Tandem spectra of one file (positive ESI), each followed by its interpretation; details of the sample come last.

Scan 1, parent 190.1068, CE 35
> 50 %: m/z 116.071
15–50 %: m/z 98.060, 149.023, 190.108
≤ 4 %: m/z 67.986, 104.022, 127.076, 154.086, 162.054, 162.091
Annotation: Composition C8H16NO4+; not identified further. Class: Carboxylic acids and derivatives. RT 1.0 min.
Assigned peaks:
98.060 C5H8NO+ (loss of C3H8O3)
116.071 C5H10NO2+ (loss of C3H6O2)
190.108 C8H16NO4+ precursor

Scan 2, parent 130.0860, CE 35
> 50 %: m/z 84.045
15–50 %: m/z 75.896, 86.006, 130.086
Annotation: Composition C6H12NO2+; not identified further. RT 1.4 min.
Assigned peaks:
84.045 C4H6NO+ (loss of C2H6O)
130.086 C6H12NO2+ precursor

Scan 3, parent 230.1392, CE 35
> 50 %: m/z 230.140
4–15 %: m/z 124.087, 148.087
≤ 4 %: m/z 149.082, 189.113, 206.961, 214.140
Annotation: Composition C12H16N5+; not identified further. Class: Diazines. RT 1.1 min.
Assigned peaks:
124.087 C6H10N3+
148.087 C8H10N3+ (loss of C4H6N2)
149.082 C7H9N4+ (loss of C5H7N)
189.113 C10H13N4+ (loss of C2H3N)
230.140 C12H16N5+ precursor

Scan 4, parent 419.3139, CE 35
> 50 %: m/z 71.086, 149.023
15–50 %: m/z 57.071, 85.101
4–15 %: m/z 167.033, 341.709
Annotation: Composition C26H43O4+; not identified further. Class: Benzene and substituted derivatives. RT 0.8 min.
Assigned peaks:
71.086 C5H11+
85.101 C6H13+
149.023 C8H5O3+
167.033 C8H7O4+

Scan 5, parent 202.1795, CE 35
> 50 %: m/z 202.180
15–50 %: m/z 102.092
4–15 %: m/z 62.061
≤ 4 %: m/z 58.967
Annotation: Composition C11H24NO2+; not identified further. RT 1.2 min.
Candidates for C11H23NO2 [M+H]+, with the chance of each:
24% 4-Hydroxy-1-(2-hydroxyethyl)-2,2,6,6-tetramethylpiperidine, CC1(C)CC(O)CC(C)(C)N1CCO
76% not listed
Assigned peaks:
62.061 C2H8NO+
102.092 C5H12NO+
202.180 C11H24NO2+ precursor

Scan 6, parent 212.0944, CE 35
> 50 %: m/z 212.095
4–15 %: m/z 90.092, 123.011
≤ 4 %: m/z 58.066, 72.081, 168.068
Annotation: Composition C7H18NO4S+; not identified further. Class: Organic sulfonic acids and derivatives. RT 1.4 min.
Assigned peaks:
58.066 C3H8N+
72.081 C4H10N+
90.092 C4H12NO+
123.011 C3H7O3S+ (loss of C4H11NO)
168.068 C5H14NO3S+ (loss of C2H4O)
212.095 C7H18NO4S+ precursor

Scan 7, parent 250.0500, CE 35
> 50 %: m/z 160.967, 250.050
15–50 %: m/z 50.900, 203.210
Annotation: Composition C7H17KNO4S+; not identified further. Another ion of the same compound would help confirm this. RT 1.2 min.
Assigned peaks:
160.967 C3H6KO3S+ (loss of C4H11NO)
250.050 C7H17KNO4S+ precursor

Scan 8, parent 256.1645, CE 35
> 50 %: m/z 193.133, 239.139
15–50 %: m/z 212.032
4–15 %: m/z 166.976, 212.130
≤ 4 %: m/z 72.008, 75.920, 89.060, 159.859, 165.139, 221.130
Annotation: Ion C12H22N3O3+, likely [M+NH4]+ of C12H18N2O3; structure open. RT 1.0 min.
Assigned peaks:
193.133 C11H17N2O+ (loss of CH5NO2)
239.139 C12H19N2O3+ (loss of NH3)

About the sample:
Source: Mus musculus
Instrument: Thermo Q Exactive Orbitrap
Preparation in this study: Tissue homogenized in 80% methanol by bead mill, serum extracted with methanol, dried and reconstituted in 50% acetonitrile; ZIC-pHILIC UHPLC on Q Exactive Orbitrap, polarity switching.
Run details: genotype: wild type dam; health: normal pregnancy (euglycemic); time: embryonic day 12; treatment: 13C-glucose infusion of dam for 3 hours; material: fetal brain
Title: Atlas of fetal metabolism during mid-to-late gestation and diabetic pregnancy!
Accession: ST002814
